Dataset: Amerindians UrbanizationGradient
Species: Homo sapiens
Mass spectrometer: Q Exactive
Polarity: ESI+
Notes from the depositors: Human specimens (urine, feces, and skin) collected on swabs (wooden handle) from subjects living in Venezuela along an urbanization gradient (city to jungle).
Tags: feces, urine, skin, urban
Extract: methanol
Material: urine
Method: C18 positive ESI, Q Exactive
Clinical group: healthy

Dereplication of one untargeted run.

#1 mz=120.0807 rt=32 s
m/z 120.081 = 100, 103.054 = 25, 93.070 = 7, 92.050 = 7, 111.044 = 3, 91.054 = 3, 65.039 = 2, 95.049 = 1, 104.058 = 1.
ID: The ion is C8H10N+. Possibly formed in the source.
Peak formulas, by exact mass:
- m/z 120.081 precursor
- m/z 103.054 C8H7+
- m/z 93.070 C7H9+
- m/z 92.050 C6H6N+
- m/z 91.054 C7H7+
- m/z 65.039 C5H5+

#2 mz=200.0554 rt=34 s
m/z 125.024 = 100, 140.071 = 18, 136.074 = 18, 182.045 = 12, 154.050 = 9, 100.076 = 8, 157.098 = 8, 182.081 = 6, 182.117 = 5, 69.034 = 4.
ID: C8H10NO5+; most likely C8H9NO5 as [M+H]+. No structure assigned.
Possible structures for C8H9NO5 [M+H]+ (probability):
- 5-(Hydroxymethyl-2-furoyl)glycine, O=C(O)CNC(=O)c1ccc(CO)o1 (0.28)
- none of these (0.72)
Peak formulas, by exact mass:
- m/z 182.045 C8H8NO4+
- m/z 154.050 C7H8NO3+
- m/z 125.024 C6H5O3+
- m/z 100.076 C5H10NO+
- m/z 69.034 C4H5O+

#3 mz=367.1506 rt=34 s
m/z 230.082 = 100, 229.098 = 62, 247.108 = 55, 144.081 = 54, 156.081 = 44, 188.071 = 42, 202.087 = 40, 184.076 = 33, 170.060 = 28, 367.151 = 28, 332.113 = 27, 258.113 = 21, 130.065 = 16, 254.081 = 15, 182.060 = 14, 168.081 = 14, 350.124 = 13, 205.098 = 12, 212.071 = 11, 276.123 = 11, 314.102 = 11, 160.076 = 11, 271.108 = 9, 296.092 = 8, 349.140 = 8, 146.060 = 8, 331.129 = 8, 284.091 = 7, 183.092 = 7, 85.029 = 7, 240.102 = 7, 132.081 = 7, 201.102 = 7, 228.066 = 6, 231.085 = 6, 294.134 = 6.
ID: Level 4: C17H22N2O7 | [M+H]+.
Peak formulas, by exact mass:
- m/z 367.151 precursor
- m/z 350.124 C17H20NO7+
- m/z 349.140 C17H21N2O6+
- m/z 332.113 C17H18NO6+
- m/z 331.129 C17H19N2O5+
- m/z 314.102 C17H16NO5+
- m/z 296.092 C17H14NO4+
- m/z 294.134 C15H20NO5+
- m/z 284.091 C16H14NO4+
- m/z 276.123 C15H18NO4+
- m/z 271.108 C15H15N2O3+
- m/z 258.113 C15H16NO3+
- m/z 254.081 C15H12NO3+
- m/z 247.108 C13H15N2O3+
- m/z 240.102 C15H14NO2+
- m/z 230.082 C13H12NO3+
- m/z 229.098 C13H13N2O2+
- m/z 205.098 C11H13N2O2+
- m/z 202.087 C12H12NO2+
- m/z 201.102 C12H13N2O+
- m/z 188.071 C11H10NO2+
- m/z 184.076 C12H10NO+
- m/z 183.092 C12H11N2+
- m/z 182.060 C12H8NO+
- m/z 170.060 C11H8NO+
- m/z 168.081 C12H10N+
- m/z 160.076 C10H10NO+
- m/z 156.081 C11H10N+
- m/z 146.060 C9H8NO+
- m/z 144.081 C10H10N+
- m/z 132.081 C9H10N+
- m/z 130.065 C9H8N+
- m/z 85.029 C4H5O2+

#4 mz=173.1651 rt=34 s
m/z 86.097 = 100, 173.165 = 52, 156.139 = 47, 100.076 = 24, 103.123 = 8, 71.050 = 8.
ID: C9H21N2O+; most likely C9H20N2O as [M+H]+. No structure assigned. Class: Carboximidic acids and derivatives.
Possible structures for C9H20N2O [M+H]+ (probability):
- N-(5-aminopentyl)butanamide, CCCC(=O)NCCCCCN (in silico) (0.11)
- N-(5-aminopentyl)-2-methylpropanamide, CC(C)C(=O)NCCCCCN (0.05)
- none of these (0.84)
Peak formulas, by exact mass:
- m/z 173.165 precursor
- m/z 156.139 C9H18NO+
- m/z 103.123 C5H15N2+
- m/z 100.076 C5H10NO+
- m/z 86.097 C5H12N+
- m/z 71.050 C4H7O+

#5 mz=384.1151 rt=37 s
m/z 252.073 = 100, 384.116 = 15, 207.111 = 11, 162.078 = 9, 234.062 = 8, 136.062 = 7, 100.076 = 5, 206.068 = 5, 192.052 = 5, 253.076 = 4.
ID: [M+H]+ of S-N6-succinyladenosine (C14H17N5O8); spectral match. n1cnc2c(ncn2C2OC(CO)C(O)C2O)c1NC(CC(=O)O)C(=O)O.
Peak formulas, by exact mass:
- m/z 384.116 precursor
- m/z 252.073 C9H10N5O4+
- m/z 234.062 C9H8N5O3+
- m/z 206.068 C8H8N5O2+
- m/z 192.052 C7H6N5O2+
- m/z 162.078 C7H8N5+
- m/z 136.062 C5H6N5+ protonated adenine

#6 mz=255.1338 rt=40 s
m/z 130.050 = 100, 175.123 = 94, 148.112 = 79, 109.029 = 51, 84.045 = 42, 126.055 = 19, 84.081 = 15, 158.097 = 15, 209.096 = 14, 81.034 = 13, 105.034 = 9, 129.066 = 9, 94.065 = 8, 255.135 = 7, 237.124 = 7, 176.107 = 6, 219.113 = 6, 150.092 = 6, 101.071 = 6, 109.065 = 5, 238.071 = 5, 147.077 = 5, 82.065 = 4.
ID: C12H19N2O4+; most likely C12H18N2O4 as [M+H]+. No structure assigned.
Possible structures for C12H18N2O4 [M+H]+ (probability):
- pyrraline, NC(CCCCn1c(C=O)ccc1CO)C(=O)O (0.20)
- CCC=CC=CC(=O)NC(CCC(N)=O)C(=O)O (in silico) (0.03)
- none of these (0.77)
Peak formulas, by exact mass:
- m/z 255.135 precursor
- m/z 237.124 C12H17N2O3+
- m/z 219.113 C12H15N2O2+
- m/z 176.107 C11H14NO+
- m/z 175.123 C11H15N2+
- m/z 158.097 C11H12N+
- m/z 150.092 C9H12NO+
- m/z 148.112 C10H14N+
- m/z 147.077 C5H11N2O3+
- m/z 130.050 C5H8NO3+
- m/z 129.066 C5H9N2O2+
- m/z 126.055 C6H8NO2+
- m/z 109.065 C7H9O+
- m/z 109.029 C6H5O2+
- m/z 105.034 C7H5O+
- m/z 101.071 C4H9N2O+
- m/z 94.065 C6H8N+
- m/z 84.081 C5H10N+
- m/z 84.045 C4H6NO+
- m/z 82.065 C5H8N+
- m/z 81.034 C5H5O+

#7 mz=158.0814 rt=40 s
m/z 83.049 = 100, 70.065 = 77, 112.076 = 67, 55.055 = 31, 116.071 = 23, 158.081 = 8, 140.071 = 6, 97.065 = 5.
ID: C7H12NO3+; most likely C7H11NO3 as [M+H]+. No structure assigned.
Peak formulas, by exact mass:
- m/z 158.081 precursor
- m/z 140.071 C7H10NO2+
- m/z 116.071 C5H10NO2+
- m/z 112.076 C6H10NO+
- m/z 97.065 C6H9O+
- m/z 83.049 C5H7O+
- m/z 70.065 C4H8N+
- m/z 55.055 C4H7+

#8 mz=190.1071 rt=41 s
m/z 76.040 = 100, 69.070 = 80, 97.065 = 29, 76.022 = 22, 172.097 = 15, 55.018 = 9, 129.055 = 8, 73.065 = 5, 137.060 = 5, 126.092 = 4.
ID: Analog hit: 3-hydroxynonanoyl glycine | CCCCCCC(O)CC(=O)NCC(=O)O | [M+H]+ | delta -42.0470 | -C3H6. That gives C8H15NO4 ([M+H]+). The formula is firmer than the structure.
Peak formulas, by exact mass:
- m/z 172.097 C8H14NO3+
- m/z 126.092 C7H12NO+
- m/z 97.065 C6H9O+
- m/z 76.040 C2H6NO2+
- m/z 69.070 C5H9+
- m/z 55.018 C3H3O+

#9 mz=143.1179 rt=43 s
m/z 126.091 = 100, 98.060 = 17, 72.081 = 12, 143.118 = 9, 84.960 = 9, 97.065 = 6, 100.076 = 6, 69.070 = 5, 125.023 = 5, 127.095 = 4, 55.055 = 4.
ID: The ion is C7H15N2O+.
Peak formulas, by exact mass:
- m/z 143.118 precursor
- m/z 126.091 C7H12NO+
- m/z 100.076 C5H10NO+
- m/z 98.060 C5H8NO+
- m/z 97.065 C6H9O+
- m/z 72.081 C4H10N+
- m/z 69.070 C5H9+
- m/z 55.055 C4H7+

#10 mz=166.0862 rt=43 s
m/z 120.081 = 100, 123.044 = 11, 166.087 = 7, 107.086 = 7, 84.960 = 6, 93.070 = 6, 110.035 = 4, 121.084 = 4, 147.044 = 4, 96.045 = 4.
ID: Formula C9H11NO2, ion [M+H]+. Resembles Phenylalanine (NC(Cc1ccccc1)C(=O)O) but not peak for peak; possibly an isomer.
Peak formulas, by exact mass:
- m/z 166.087 precursor
- m/z 120.081 C8H10N+
- m/z 93.070 C7H9+

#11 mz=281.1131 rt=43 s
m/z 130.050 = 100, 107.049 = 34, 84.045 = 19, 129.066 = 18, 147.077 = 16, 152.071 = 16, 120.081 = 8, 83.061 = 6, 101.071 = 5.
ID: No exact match. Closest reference: Phenylacetylglutamine, NC(=O)CCC(NC(=O)Cc1ccccc1)C(=O)O ([M+H]+ 265.1183), shifted by +15.9949 (+O). Likely C13H16N2O5, observed as [M+H]+. Probably an extra oxygen (hydroxylated or oxidized form); the site is not known.
Peak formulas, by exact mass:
- m/z 152.071 C8H10NO2+
- m/z 147.077 C5H11N2O3+
- m/z 130.050 C5H8NO3+
- m/z 129.066 C5H9N2O2+
- m/z 107.049 C7H7O+
- m/z 101.071 C4H9N2O+
- m/z 84.045 C4H6NO+
- m/z 83.061 C4H7N2+

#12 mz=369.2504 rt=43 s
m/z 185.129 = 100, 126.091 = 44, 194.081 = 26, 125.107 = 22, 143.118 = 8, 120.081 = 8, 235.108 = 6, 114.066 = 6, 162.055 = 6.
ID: The ion is C18H33N4O4+.
Peak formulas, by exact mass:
- m/z 194.081 C10H12NO3+
- m/z 185.129 C9H17N2O2+
- m/z 162.055 C9H8NO2+
- m/z 143.118 C7H15N2O+
- m/z 126.091 C7H12NO+
- m/z 125.107 C7H13N2+
- m/z 120.081 C8H10N+
- m/z 114.066 C4H8N3O+

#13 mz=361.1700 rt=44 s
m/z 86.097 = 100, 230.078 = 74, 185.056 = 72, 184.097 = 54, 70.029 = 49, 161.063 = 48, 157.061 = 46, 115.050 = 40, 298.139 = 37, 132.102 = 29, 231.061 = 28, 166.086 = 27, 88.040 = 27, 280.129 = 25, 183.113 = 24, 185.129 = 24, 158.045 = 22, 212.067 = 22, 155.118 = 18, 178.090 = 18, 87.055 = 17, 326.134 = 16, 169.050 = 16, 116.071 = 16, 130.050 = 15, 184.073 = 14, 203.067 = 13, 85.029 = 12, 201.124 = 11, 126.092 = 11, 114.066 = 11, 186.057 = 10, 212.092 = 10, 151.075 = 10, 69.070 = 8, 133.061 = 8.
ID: C14H25N4O7+; most likely C14H24N4O7 as [M+H]+. No structure assigned.
Peak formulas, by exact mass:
- m/z 326.134 C14H20N3O6+
- m/z 298.139 C13H20N3O5+
- m/z 280.129 C13H18N3O4+
- m/z 231.061 C8H11N2O6+
- m/z 230.078 C8H12N3O5+
- m/z 212.092 C10H14NO4+
- m/z 212.067 C8H10N3O4+
- m/z 203.067 C7H11N2O5+
- m/z 201.124 C9H17N2O3+
- m/z 185.129 C9H17N2O2+
- m/z 185.056 C7H9N2O4+
- m/z 184.097 C9H14NO3+
- m/z 184.073 C7H10N3O3+
- m/z 183.113 C9H15N2O2+
- m/z 169.050 C8H9O4+
- m/z 166.086 C9H12NO2+
- m/z 158.045 C6H8NO4+
- m/z 157.061 C6H9N2O3+
- m/z 155.118 C8H15N2O+
- m/z 151.075 C9H11O2+
- m/z 133.061 C4H9N2O3+
- m/z 132.102 C6H14NO2+
- m/z 130.050 C5H8NO3+
- m/z 126.092 C7H12NO+
- m/z 116.071 C5H10NO2+
- m/z 115.050 C4H7N2O2+
- m/z 114.066 C4H8N3O+
- m/z 88.040 C3H6NO2+
- m/z 87.055 C3H7N2O+
- m/z 86.097 C5H12N+
- m/z 85.029 C4H5O2+
- m/z 70.029 C3H4NO+
- m/z 69.070 C5H9+

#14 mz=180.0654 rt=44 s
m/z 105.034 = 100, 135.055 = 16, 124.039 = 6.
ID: The ion is C9H10NO3+. Class: Benzene and substituted derivatives.
Peak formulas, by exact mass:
- m/z 124.039 C6H6NO2+
- m/z 105.034 C7H5O+

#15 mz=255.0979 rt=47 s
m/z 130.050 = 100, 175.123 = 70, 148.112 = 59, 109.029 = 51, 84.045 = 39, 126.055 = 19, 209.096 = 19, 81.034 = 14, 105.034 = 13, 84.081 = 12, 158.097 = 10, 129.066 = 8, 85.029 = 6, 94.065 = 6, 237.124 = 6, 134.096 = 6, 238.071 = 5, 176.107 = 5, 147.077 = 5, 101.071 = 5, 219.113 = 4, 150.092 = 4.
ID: The ion is C11H15N2O5+.
Peak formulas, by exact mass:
- m/z 238.071 C11H12NO5+
- m/z 150.092 C9H12NO+
- m/z 148.112 C10H14N+
- m/z 147.077 C5H11N2O3+
- m/z 134.096 C9H12N+
- m/z 130.050 C5H8NO3+
- m/z 129.066 C5H9N2O2+
- m/z 126.055 C6H8NO2+
- m/z 109.029 C6H5O2+
- m/z 105.034 C7H5O+
- m/z 101.071 C4H9N2O+
- m/z 94.065 C6H8N+
- m/z 85.029 C4H5O2+
- m/z 84.081 C5H10N+
- m/z 84.045 C4H6NO+
- m/z 81.034 C5H5O+

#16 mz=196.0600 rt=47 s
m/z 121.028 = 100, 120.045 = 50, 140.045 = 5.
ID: C9H10NO4+; most likely C9H9NO4 as [M+H]+. No structure assigned.
Possible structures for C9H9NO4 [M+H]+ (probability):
- Salicyluric acid, O=C(O)CNC(=O)c1ccccc1O (0.09)
- 4-Hydroxyhippuric acid, O=C(O)CNC(=O)c1ccc(O)cc1 (0.05)
- m-Hydroxyhippuric acid, O=C(O)CNC(=O)c1cccc(O)c1 (0.04)
- none of these (0.82)
Peak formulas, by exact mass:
- m/z 121.028 C7H5O2+
- m/z 120.045 C7H6NO+

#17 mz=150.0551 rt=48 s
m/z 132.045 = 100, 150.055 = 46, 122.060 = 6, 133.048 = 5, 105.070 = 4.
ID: The ion is C8H8NO2+.
Peak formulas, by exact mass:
- m/z 150.055 precursor
- m/z 132.045 C8H6NO+
- m/z 122.060 C7H8NO+

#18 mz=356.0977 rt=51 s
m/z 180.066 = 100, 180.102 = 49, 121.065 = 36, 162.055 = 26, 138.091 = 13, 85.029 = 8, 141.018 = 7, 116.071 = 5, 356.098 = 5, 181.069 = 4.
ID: The ion is C15H18NO9+.
Peak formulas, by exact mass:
- m/z 356.098 precursor
- m/z 180.102 C10H14NO2+
- m/z 180.066 C9H10NO3+
- m/z 162.055 C9H8NO2+
- m/z 141.018 C6H5O4+
- m/z 138.091 C8H12NO+
- m/z 121.065 C8H9O+
- m/z 116.071 C5H10NO2+
- m/z 85.029 C4H5O2+
